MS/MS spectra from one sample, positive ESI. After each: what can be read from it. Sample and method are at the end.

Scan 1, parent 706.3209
70.0656=1.00 [C4H8N+];
84.0447=0.08 [C4H6NO+];
86.0966=0.04 [C5H12N+];
98.0600=0.10 [C5H8NO+];
101.0711=0.13 [C4H9N2O+];
104.0529=0.10 [C4H10NS+];
106.0500=0.05 [C3H8NO3+];
115.0867=0.09 [C5H11N2O+];
120.0810=0.11 [C8H10N+];
126.0551=0.12 [C6H8NO2+];
167.1182=0.04;
195.1127=0.07 [C10H15N2O2+];
198.1245=0.07 [C9H16N3O2+];
199.0715=0.03;
206.1002=0.09;
216.0982=0.16 [C8H14N3O4+];
217.0825=0.12;
226.1190=0.32 [C10H16N3O3+];
229.1555=0.04 [C11H21N2O3+];
234.1097=0.07;
244.1298=0.04;
251.1215=0.27 [C13H19N2OS+];
279.1164=0.12;
313.1516=0.04;
314.1349=0.06;
323.1720=0.08;
331.1616=0.26 [C13H23N4O6+];
428.2147=0.76 [C18H30N5O7+]
What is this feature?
Likely formula C32H47N7O9S ([M+H]+, ion C32H48N7O9S+). Class: Polypeptides. (p = 0.97). Retention time: 254 s.
Structure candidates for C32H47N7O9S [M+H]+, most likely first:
CSCCC(N)C(=O)NC(Cc1ccccc1)C(=O)N1CCCC1C(=O)N1CCCC1C(=O)NC(CCC(N)=O)C(=O)NC(CO)C(=O)O (in silico): 0.18
not listed: 0.82

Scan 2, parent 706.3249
56.0501=0.04;
70.0656=1.00 [C4H8N+];
84.0447=0.08 [C4H6NO+];
86.0969=0.04;
98.0602=0.14 [C5H8NO+];
101.0711=0.09 [C4H9N2O+];
104.0532=0.11 [C4H10NS+];
106.0501=0.05 [C3H8NO3+];
115.0869=0.10 [C5H11N2O+];
120.0810=0.08 [C8H10N+];
126.0554=0.12 [C6H8NO2+];
132.0811=0.04;
195.1139=0.07 [C10H15N2O2+];
198.1247=0.06 [C9H16N3O2+];
199.0715=0.03;
206.1007=0.08;
216.0985=0.16;
217.0824=0.14 [C8H13N2O5+];
226.1193=0.32 [C10H16N3O3+];
234.1093=0.07;
251.1217=0.25 [C13H19N2OS+];
279.1162=0.10;
305.1614=0.04;
314.1352=0.05;
323.1725=0.08 [C15H23N4O4+];
331.1619=0.26 [C13H23N4O6+];
341.1834=0.04 [C15H25N4O5+];
428.2151=0.75 [C18H30N5O7+]
Best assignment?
Likely formula C32H47N7O9S ([M+H]+, ion C32H48N7O9S+). Class: Polypeptides. (p = 0.97). Retention time: 255 s.
Structure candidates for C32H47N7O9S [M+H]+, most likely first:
CSCCC(N)C(=O)NC(Cc1ccccc1)C(=O)N1CCCC1C(=O)N1CCCC1C(=O)NC(CCC(N)=O)C(=O)NC(CO)C(=O)O (in silico): 0.18
not listed: 0.82

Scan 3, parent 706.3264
70.0656=1.00 [C4H8N+];
84.0447=0.08 [C4H6NO+];
86.0603=0.04;
86.0967=0.05 [C5H12N+];
98.0602=0.12 [C5H8NO+];
101.0713=0.09 [C4H9N2O+];
104.0530=0.06 [C4H10NS+];
106.0503=0.05 [C3H8NO3+];
110.0714=0.04;
115.0868=0.08 [C5H11N2O+];
120.0811=0.07 [C8H10N+];
126.0550=0.08 [C6H8NO2+];
171.0767=0.05 [C7H11N2O3+];
195.1132=0.07 [C10H15N2O2+];
198.1245=0.05 [C9H16N3O2+];
199.0717=0.03;
206.1004=0.08;
216.0984=0.19 [C8H14N3O4+];
217.0823=0.12 [C8H13N2O5+];
226.1195=0.24 [C10H16N3O3+];
234.1089=0.05 [C8H16N3O5+];
251.1218=0.20 [C13H19N2OS+];
279.1171=0.10;
305.1619=0.03;
314.1356=0.05;
323.1716=0.05;
331.1617=0.19 [C13H23N4O6+];
428.2150=0.67 [C18H30N5O7+]
What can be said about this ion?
Likely formula C32H47N7O9S ([M+H]+, ion C32H48N7O9S+). Class: Polypeptides. (p = 0.97). Retention time: 239 s.
Structure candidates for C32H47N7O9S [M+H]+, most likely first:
CSCCC(N)C(=O)NC(Cc1ccccc1)C(=O)N1CCCC1C(=O)N1CCCC1C(=O)NC(CCC(N)=O)C(=O)NC(CO)C(=O)O (in silico): 0.18
not listed: 0.82

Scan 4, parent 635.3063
68.0500=0.08 [C4H6N+];
70.0656=0.26 [C4H8N+];
72.0812=0.04 [C4H10N+];
75.0557=0.03;
84.0447=0.09 [C4H6NO+];
84.0811=0.03;
86.0603=0.77 [C4H8NO+];
86.0967=0.14 [C5H12N+];
102.0551=0.14 [C4H8NO2+];
110.0717=0.02;
120.0810=0.21 [C8H10N+];
129.1026=0.04;
130.0501=0.04;
141.0665=0.06 [C6H9N2O2+];
143.0818=0.53 [C6H11N2O2+];
143.1182=0.19 [C7H15N2O+];
159.0769=0.12 [C6H11N2O3+];
166.0865=0.29 [C9H12NO2+];
170.0448=0.03;
171.0768=1.00 [C7H11N2O3+];
187.0715=0.15 [C7H11N2O4+];
231.1138=0.14 [C13H15N2O2+];
272.1255=0.12 [C11H18N3O5+];
277.1189=0.32;
295.1303=0.04;
300.1194=0.53 [C12H18N3O6+];
318.1299=0.06;
465.1990=0.35 [C21H29N4O8+]
Identity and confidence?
Likely formula C29H42N6O10 ([M+H]+, ion C29H43N6O10+). Class: Carboxylic acids and derivatives. (p = 0.99). Retention time: 257 s.
Structure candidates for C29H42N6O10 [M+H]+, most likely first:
CCC(C)C(NC(=O)CN)C(=O)N1CC(O)CC1C(=O)NCC(=O)NC(CCC(=O)O)C(=O)NC(Cc1ccccc1)C(=O)O (in silico): 0.13
CC(C)CC(NC(=O)CN)C(=O)N1CC(O)CC1C(=O)NCC(=O)NC(CCC(=O)O)C(=O)NC(Cc1ccccc1)C(=O)O (in silico): 0.06
not listed: 0.81

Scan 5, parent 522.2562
68.0499=0.05 [C4H6N+];
70.0656=0.02;
86.0603=0.76 [C4H8NO+];
86.0966=0.06 [C5H12N+];
120.0811=0.03;
132.1022=0.03;
136.0760=0.15 [C8H10NO+];
143.0818=0.26 [C6H11N2O2+];
143.1181=0.03;
171.0767=0.41 [C7H11N2O3+];
189.0875=0.03;
189.1237=0.09 [C8H17N2O3+];
193.0974=0.13 [C10H13N2O2+];
221.0924=0.01;
284.1609=0.02;
302.1716=1.00 [C13H24N3O5+]
What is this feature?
Likely formula C24H35N5O8 ([M+H]+, ion C24H36N5O8+). Class: Carboxylic acids and derivatives. (p = 0.99). Retention time: 241 s.
Structure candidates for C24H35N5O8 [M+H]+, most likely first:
CC(C)CC(NC(=O)CNC(=O)C1CC(O)CN1C(=O)C(Cc1ccc(O)cc1)NC(=O)CN)C(=O)O (in silico): 0.06
CCC(C)C(NC(=O)CNC(=O)C1CC(O)CN1C(=O)C(Cc1ccc(O)cc1)NC(=O)CN)C(=O)O (in silico): 0.04
not listed: 0.90

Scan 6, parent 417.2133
56.0500=0.01;
70.0656=0.51 [C4H8N+];
72.0812=0.03;
84.0446=0.01;
84.0810=0.02;
86.0602=0.02;
86.0966=0.19 [C5H12N+];
104.0531=0.01;
110.0714=0.02;
116.0708=0.27 [C5H10NO2+];
120.0810=0.45 [C8H10N+];
127.0868=1.00 [C6H11N2O+];
129.1024=0.02;
132.1018=0.03;
143.1182=0.03;
155.0818=0.95 [C7H11N2O2+];
187.1447=0.02;
201.1242=0.02;
203.1396=0.01;
215.1392=0.01;
217.1344=0.02;
247.1291=0.03;
256.1445=0.01;
258.1446=0.01;
263.1397=0.07 [C14H19N2O3+];
274.1555=0.08 [C15H20N3O2+];
302.1504=0.25 [C16H20N3O3+];
417.2158=0.02 [precursor]
What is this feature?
Likely formula C21H28N4O5 ([M+H]+, ion C21H29N4O5+). Class: Polypeptides. (p = 1.00). Retention time: 246 s.
Structure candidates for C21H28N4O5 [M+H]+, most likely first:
NCC(=O)N1CCCC1C(=O)NC(Cc1ccccc1)C(=O)N1CCCC1C(=O)O (in silico): 0.21
not listed: 0.79

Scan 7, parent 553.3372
70.0656=0.84 [C4H8N+];
72.0812=0.06 [C4H10N+];
84.0810=0.01;
86.0603=0.01;
86.0965=0.06 [C5H12N+];
116.0708=0.01;
127.0867=0.21 [C6H11N2O+];
129.1021=0.02;
132.1022=0.01;
136.0756=0.01;
143.1180=0.08 [C7H15N2O+];
147.0765=0.01;
155.0817=0.37 [C7H11N2O2+];
171.1132=0.01;
183.0767=0.01;
183.1494=0.04 [C10H19N2O+];
211.1442=0.01;
229.1551=1.00 [C11H21N2O3+];
240.1696=0.01;
244.1290=0.02;
252.1351=0.03;
268.1669=0.02;
270.1450=0.02;
286.1766=0.19 [C13H24N3O4+];
337.2252=0.03;
365.2183=0.01;
383.2296=0.60 [C18H31N4O5+]
Identity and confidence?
Likely formula C26H44N6O7 ([M+H]+, ion C26H45N6O7+). (p = 0.90). Retention time: 253 s.

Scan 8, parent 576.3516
70.0655=0.68 [C4H8N+];
83.0605=0.01;
86.0966=0.14 [C5H12N+];
93.0448=0.01;
95.0605=0.02;
110.0714=1.00 [C5H8N3+];
116.0708=0.42 [C5H10NO2+];
123.0556=0.01;
138.0663=0.11 [C6H8N3O+];
166.0614=0.05 [C7H8N3O2+];
178.1342=0.33 [C10H16N3+];
183.1495=0.95 [C10H19N2O+];
206.1290=0.08 [C11H16N3O+];
211.1444=0.80 [C11H19N2O2+];
223.1558=0.88 [C11H19N4O+];
229.1550=0.08 [C11H21N2O3+];
234.1243=0.03;
251.1507=0.86 [C12H19N4O2+];
324.2298=0.01;
326.2080=0.29;
433.2934=0.01;
461.2876=0.04 [C23H37N6O4+];
576.3542=0.02 [precursor]
Which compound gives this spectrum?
Likely formula C28H45N7O6 ([M+H]+, ion C28H46N7O6+). Class: Polypeptides. (p = 1.00). Retention time: 249 s.
Structure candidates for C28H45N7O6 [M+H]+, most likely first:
CC(C)CC(NC(=O)C1CCCN1C(=O)C(CC(C)C)NC(=O)C(N)Cc1cnc[nH]1)C(=O)N1CCCC1C(=O)O: 0.30
CC(C)CC(N)C(=O)NC(Cc1cnc[nH]1)C(=O)N1CCCC1C(=O)NC(CC(C)C)C(=O)N1CCCC1C(=O)O (in silico): 0.04
not listed: 0.66

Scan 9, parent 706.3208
70.0656=1.00 [C4H8N+];
72.0814=0.03;
84.0447=0.06 [C4H6NO+];
86.0965=0.06 [C5H12N+];
98.0602=0.13 [C5H8NO+];
101.0710=0.09 [C4H9N2O+];
104.0530=0.11 [C4H10NS+];
106.0498=0.06 [C3H8NO3+];
115.0865=0.08 [C5H11N2O+];
120.0808=0.07 [C8H10N+];
126.0551=0.10 [C6H8NO2+];
167.1183=0.04 [C9H15N2O+];
195.1129=0.06 [C10H15N2O2+];
198.1237=0.06 [C9H16N3O2+];
199.0719=0.03;
206.1002=0.09;
216.0983=0.16 [C8H14N3O4+];
217.0820=0.14 [C8H13N2O5+];
226.1191=0.30 [C10H16N3O3+];
234.1090=0.06;
244.1301=0.04;
251.1218=0.22 [C13H19N2OS+];
279.1162=0.12;
305.1615=0.04;
314.1359=0.04;
323.1710=0.06;
331.1622=0.21 [C13H23N4O6+];
428.2147=0.81 [C18H30N5O7+]
Annotation?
Likely formula C32H47N7O9S ([M+H]+, ion C32H48N7O9S+). Class: Polypeptides. (p = 0.97). Retention time: 245 s.
Structure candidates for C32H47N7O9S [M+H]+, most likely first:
CSCCC(N)C(=O)NC(Cc1ccccc1)C(=O)N1CCCC1C(=O)N1CCCC1C(=O)NC(CCC(N)=O)C(=O)NC(CO)C(=O)O (in silico): 0.18
not listed: 0.82

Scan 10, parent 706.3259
56.0503=0.04;
70.0656=1.00 [C4H8N+];
72.0815=0.05 [C4H10N+];
84.0446=0.09 [C4H6NO+];
86.0969=0.04 [C5H12N+];
98.0602=0.13 [C5H8NO+];
101.0712=0.10 [C4H9N2O+];
104.0529=0.12 [C4H10NS+];
106.0505=0.04 [C3H8NO3+];
115.0868=0.10 [C5H11N2O+];
120.0810=0.07 [C8H10N+];
126.0552=0.11 [C6H8NO2+];
132.0818=0.03;
167.1185=0.03;
195.1128=0.07 [C10H15N2O2+];
198.1244=0.08 [C9H16N3O2+];
206.0996=0.10;
216.0982=0.16 [C8H14N3O4+];
217.0822=0.13 [C8H13N2O5+];
226.1193=0.27 [C10H16N3O3+];
234.1091=0.06;
244.1296=0.03;
251.1218=0.25 [C13H19N2OS+];
279.1171=0.11;
314.1349=0.06 [C13H20N3O6+];
323.1716=0.06;
331.1613=0.25 [C13H23N4O6+];
428.2148=0.72 [C18H30N5O7+]
What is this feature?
Likely formula C32H47N7O9S ([M+H]+, ion C32H48N7O9S+). Class: Polypeptides. (p = 0.97). Retention time: 247 s.
Structure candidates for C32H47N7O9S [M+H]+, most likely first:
CSCCC(N)C(=O)NC(Cc1ccccc1)C(=O)N1CCCC1C(=O)N1CCCC1C(=O)NC(CCC(N)=O)C(=O)NC(CO)C(=O)O (in silico): 0.18
not listed: 0.82

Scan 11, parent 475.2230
56.0501=0.05 [C3H6N+];
70.0655=0.77 [C4H8N+];
104.0530=0.02;
153.0661=0.02;
171.0767=0.16 [C7H11N2O3+];
183.1495=0.04 [C10H19N2O+];
219.0802=0.10;
229.0665=0.01;
229.1551=1.00 [C11H21N2O3+];
247.0751=0.02
Best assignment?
Ion formula C20H35N4O7S+; adduct and structure open. (p = 1.00). Retention time: 252 s.

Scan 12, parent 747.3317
70.0656=1.00 [C4H8N+];
72.0813=0.10 [C4H10N+];
84.0446=0.09 [C4H6NO+];
84.0810=0.25 [C5H10N+];
86.0602=0.11 [C4H8NO+];
86.0966=0.51 [C5H12N+];
104.0528=0.11 [C4H10NS+];
120.0809=0.30 [C8H10N+];
129.1028=0.33 [C6H13N2O+];
155.0823=0.08 [C7H11N2O2+];
157.1338=0.18 [C8H17N2O+];
171.0767=0.60 [C7H11N2O3+];
181.0974=0.07 [C9H13N2O2+];
184.1081=0.08 [C8H14N3O2+];
185.1284=0.08 [C9H17N2O2+];
195.1130=0.14 [C10H15N2O2+];
203.1028=0.45 [C8H15N2O4+];
209.0929=0.14 [C10H13N2O3+];
219.0798=0.44;
226.1183=0.10 [C10H16N3O3+];
229.1552=0.17 [C11H21N2O3+];
241.0832=0.13 [C10H13N2O5+];
244.1291=0.10 [C10H18N3O4+];
247.0754=0.37;
283.0936=0.11 [C12H15N2O6+];
299.1367=0.09;
317.1459=0.24;
318.1123=0.24
Annotation?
The ion is best explained as C29H55N4O16S+. Retention time: 239 s.

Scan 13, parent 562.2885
56.0501=0.10 [C3H6N+];
61.0112=0.02;
70.0656=0.69 [C4H8N+];
72.0811=0.03;
74.0604=0.02;
84.0446=0.01;
84.0811=0.01;
86.0967=0.06 [C5H12N+];
102.0550=0.01;
104.0530=0.27 [C4H10NS+];
110.0713=0.03;
116.0706=0.02;
120.0814=0.02;
129.1026=0.02;
130.0866=0.04;
141.0658=0.03;
157.0975=0.03;
167.0939=0.01;
175.1081=0.04;
183.1493=0.04;
185.0922=0.14 [C8H13N2O3+];
195.0882=0.01;
203.1026=0.05 [C8H15N2O4+];
229.1552=1.00 [C11H21N2O3+];
239.1146=0.05 [C10H15N4O3+];
316.1334=0.03;
352.1987=0.03;
360.1954=0.05 [C16H30N3O4S+]
Annotation?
Likely formula C24H43N5O8S ([M+H]+, ion C24H44N5O8S+). (p = 0.95). Retention time: 254 s.
Structure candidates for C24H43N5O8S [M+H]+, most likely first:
CSCCC(NC(=O)C(NC(=O)C(N)C(C)O)C(C)O)C(=O)N1CCCC1C(=O)NC(CC(C)C)C(=O)O (in silico): 0.07
CCC(C)C(NC(=O)C1CCCN1C(=O)C(CCSC)NC(=O)C(NC(=O)C(N)C(C)O)C(C)O)C(=O)O (in silico): 0.05
not listed: 0.88

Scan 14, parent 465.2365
70.0656=0.97 [C4H8N+];
72.0812=0.27 [C4H10N+];
74.0604=0.06 [C3H8NO+];
84.0447=0.18 [C4H6NO+];
84.0811=0.13 [C5H10N+];
86.0604=0.57 [C4H8NO+];
86.0967=1.00 [C5H12N+];
87.0998=0.06;
102.0553=0.08 [C4H8NO2+];
110.0715=0.26 [C5H8N3+];
116.0709=0.11 [C5H10NO2+];
120.0811=0.30 [C8H10N+];
129.1022=0.17 [C6H13N2O+];
130.0499=0.07 [C5H8NO3+];
132.1025=0.09 [C6H14NO2+];
136.0760=0.56 [C8H10NO+];
143.0819=0.22 [C6H11N2O2+];
143.1180=0.13 [C7H15N2O+];
171.0767=0.29 [C7H11N2O3+];
171.1122=0.08 [C8H15N2O2+];
189.0874=0.06 [C7H13N2O4+];
189.1241=0.10 [C8H17N2O3+];
199.1815=0.08 [C11H23N2O+];
249.1233=0.13 [C13H17N2O3+];
269.1619=0.09 [C12H21N4O3+];
277.1196=0.10 [C14H17N2O4+];
302.1722=0.50 [C13H24N3O5+];
465.2353=0.13 [precursor]
What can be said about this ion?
Likely formula C22H32N4O7 ([M+H]+, ion C22H33N4O7+). Class: Carboxylic acids and derivatives. (p = 0.95). Retention time: 236 s.

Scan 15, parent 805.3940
70.0656=1.00 [C4H8N+];
72.0813=0.31 [C4H10N+];
84.0447=0.07 [C4H6NO+];
98.0602=0.11 [C5H8NO+];
101.0711=0.07 [C4H9N2O+];
115.0867=0.10 [C5H11N2O+];
120.0810=0.40 [C8H10N+];
126.0552=0.13 [C6H8NO2+];
155.1182=0.28 [C8H15N2O+];
167.1180=0.05 [C9H15N2O+];
169.1340=0.10 [C9H17N2O+];
195.1134=0.11;
197.1293=0.08;
198.1241=0.08 [C9H16N3O2+];
203.1215=0.36 [C9H19N2OS+];
216.0985=0.20;
217.0828=0.14;
217.1343=0.12 [C13H17N2O+];
226.1190=0.30 [C10H16N3O3+];
231.1163=0.19;
234.1091=0.07;
245.1294=0.08;
261.1060=0.05;
305.1608=0.05;
313.1512=0.05;
323.1725=0.06;
331.1621=0.27;
428.2147=0.72
What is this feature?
Likely formula C37H56N8O10S ([M+H]+, ion C37H57N8O10S+). Class: Polypeptides. (p = 0.93). Retention time: 258 s.
Structure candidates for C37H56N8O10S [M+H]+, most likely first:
CSCCC(NC(=O)C(N)C(C)C)C(=O)NC(Cc1ccccc1)C(=O)N1CCCC1C(=O)N1CCCC1C(=O)NC(CCC(N)=O)C(=O)NC(CO)C(=O)O (in silico): 0.19
not listed: 0.81

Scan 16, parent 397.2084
70.0656=1.00 [C4H8N+];
72.0812=0.02;
84.0447=0.02;
84.0810=0.02;
86.0603=0.02;
86.0967=0.05 [C5H12N+];
110.0715=0.02;
115.0867=0.01;
116.0710=0.02;
120.0809=0.04;
127.0865=0.01;
129.1026=0.02;
141.0661=0.01;
166.0862=0.01;
169.0608=0.02;
173.0924=0.07 [C7H13N2O3+];
183.0768=0.03;
183.1495=0.15 [C10H19N2O+];
229.1551=0.26 [C11H21N2O3+];
238.1194=0.01;
266.1140=0.12 [C12H16N3O4+];
351.2031=0.13 [C17H27N4O4+ loss of CH2O2]
Which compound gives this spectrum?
Likely formula C18H28N4O6 ([M+H]+, ion C18H29N4O6+). Class: Polypeptides. (p = 0.91). Retention time: 257 s.
Structure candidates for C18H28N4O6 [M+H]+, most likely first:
CCC(C)C(NC(=O)C1CCCN1C(=O)CNC(=O)C1CCC(=O)N1)C(=O)O (in silico): 0.11
CC(C)CC(NC(=O)C1CCCN1C(=O)CNC(=O)C1CCC(=O)N1)C(=O)O (in silico): 0.03
not listed: 0.86

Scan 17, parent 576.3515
70.0656=0.64 [C4H8N+];
83.0607=0.01;
86.0966=0.11 [C5H12N+];
93.0449=0.01;
95.0603=0.02;
110.0714=1.00 [C5H8N3+];
116.0708=0.41 [C5H10NO2+];
138.0664=0.10 [C6H8N3O+];
166.0615=0.04 [C7H8N3O2+];
178.1342=0.30 [C10H16N3+];
183.1495=0.95 [C10H19N2O+];
206.1294=0.08 [C11H16N3O+];
211.1444=0.81 [C11H19N2O2+];
223.1558=0.84 [C11H19N4O+];
229.1551=0.07 [C11H21N2O3+];
234.1239=0.03;
251.1507=0.85 [C12H19N4O2+];
324.2287=0.01;
326.2080=0.30;
330.1931=0.01;
439.2928=0.01;
461.2898=0.04;
576.3505=0.03 [precursor]
What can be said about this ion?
Likely formula C28H45N7O6 ([M+H]+, ion C28H46N7O6+). Class: Polypeptides. (p = 1.00). Retention time: 243 s.
Structure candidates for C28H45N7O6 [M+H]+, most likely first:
CC(C)CC(NC(=O)C1CCCN1C(=O)C(CC(C)C)NC(=O)C(N)Cc1cnc[nH]1)C(=O)N1CCCC1C(=O)O: 0.30
CC(C)CC(N)C(=O)NC(Cc1cnc[nH]1)C(=O)N1CCCC1C(=O)NC(CC(C)C)C(=O)N1CCCC1C(=O)O (in silico): 0.04
not listed: 0.66

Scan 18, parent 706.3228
56.0501=0.04;
70.0656=1.00 [C4H8N+];
84.0447=0.08 [C4H6NO+];
86.0604=0.04;
98.0602=0.12 [C5H8NO+];
101.0711=0.11 [C4H9N2O+];
104.0532=0.10 [C4H10NS+];
106.0500=0.06 [C3H8NO3+];
115.0865=0.09 [C5H11N2O+];
120.0811=0.08 [C8H10N+];
126.0552=0.12 [C6H8NO2+];
132.0810=0.04;
167.1179=0.04 [C9H15N2O+];
171.0768=0.04;
195.1134=0.06 [C10H15N2O2+];
198.1239=0.08 [C9H16N3O2+];
206.0997=0.09;
216.0984=0.17 [C8H14N3O4+];
217.0824=0.11 [C8H13N2O5+];
226.1194=0.29 [C10H16N3O3+];
234.1087=0.07 [C8H16N3O5+];
251.1220=0.25 [C13H19N2OS+];
279.1162=0.10;
314.1362=0.05;
323.1722=0.05;
331.1620=0.24 [C13H23N4O6+];
341.1835=0.04;
428.2148=0.77 [C18H30N5O7+]
What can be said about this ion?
Likely formula C32H47N7O9S ([M+H]+, ion C32H48N7O9S+). Class: Polypeptides. (p = 0.97). Retention time: 244 s.
Structure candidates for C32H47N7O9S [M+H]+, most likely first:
CSCCC(N)C(=O)NC(Cc1ccccc1)C(=O)N1CCCC1C(=O)N1CCCC1C(=O)NC(CCC(N)=O)C(=O)NC(CO)C(=O)O (in silico): 0.18
not listed: 0.82

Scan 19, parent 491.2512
70.0655=1.00 [C4H8N+];
72.0812=0.20 [C4H10N+];
84.0446=0.01;
86.0966=0.02;
102.0551=0.04 [C4H8NO2+];
120.0808=0.03;
166.0865=0.04 [C9H12NO2+];
181.0974=0.01;
183.1126=0.01;
201.1236=0.10 [C9H17N2O3+];
209.0922=0.01;
213.1239=0.03;
217.1339=0.02;
229.1187=0.05 [C10H17N2O4+];
263.1395=0.93 [C14H19N2O3+]
Which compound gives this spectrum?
Ion formula C24H35N4O7+; adduct and structure open. Class: Carboxylic acids and derivatives. (p = 1.00). Retention time: 247 s.

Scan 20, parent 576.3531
70.0655=1.00 [C4H8N+];
72.0811=0.07 [C4H10N+];
74.0604=0.03;
84.0446=0.05 [C4H6NO+];
84.0810=0.03;
86.0601=0.03;
86.0967=0.21 [C5H12N+];
102.0553=0.02;
104.0529=0.02;
110.0714=0.99 [C5H8N3+];
116.0708=0.39 [C5H10NO2+];
120.0810=0.03;
129.1027=0.04;
138.0663=0.10 [C6H8N3O+];
166.0615=0.04;
171.0763=0.03;
178.1342=0.27 [C10H16N3+];
183.1495=0.92 [C10H19N2O+];
206.1286=0.08 [C11H16N3O+];
211.1444=0.82 [C11H19N2O2+];
217.0823=0.04;
223.1558=0.84 [C11H19N4O+];
229.1550=0.21 [C11H21N2O3+];
234.1237=0.04 [C12H16N3O2+];
251.1508=0.91 [C12H19N4O2+];
326.2079=0.30;
461.2870=0.04 [C23H37N6O4+];
576.3489=0.02 [precursor]
What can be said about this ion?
Likely formula C28H45N7O6 ([M+H]+, ion C28H46N7O6+). Class: Polypeptides. (p = 1.00). Retention time: 254 s.
Structure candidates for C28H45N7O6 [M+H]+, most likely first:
CC(C)CC(NC(=O)C1CCCN1C(=O)C(CC(C)C)NC(=O)C(N)Cc1cnc[nH]1)C(=O)N1CCCC1C(=O)O: 0.30
CC(C)CC(N)C(=O)NC(Cc1cnc[nH]1)C(=O)N1CCCC1C(=O)NC(CC(C)C)C(=O)N1CCCC1C(=O)O (in silico): 0.04
not listed: 0.66

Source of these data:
Organism: Bacteroides thetaiotaomicron
Acquired on: Q Exactive
Study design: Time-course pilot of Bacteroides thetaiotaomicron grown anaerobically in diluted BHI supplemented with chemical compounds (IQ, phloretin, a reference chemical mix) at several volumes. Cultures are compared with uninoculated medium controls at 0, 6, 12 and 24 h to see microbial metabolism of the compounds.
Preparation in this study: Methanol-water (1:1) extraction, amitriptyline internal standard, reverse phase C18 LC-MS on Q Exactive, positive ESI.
Extract: methanol-water (1:1)
Setting: anaerobic
Medium: diluted BHI
Treatment: reference chemical mix
Strain: VPI-5482
Material: culture supernatant
Dose: 20 uL
Method: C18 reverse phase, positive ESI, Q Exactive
Time: 24 h
Data set: Bacteroides thetaiotaomicron
Tags: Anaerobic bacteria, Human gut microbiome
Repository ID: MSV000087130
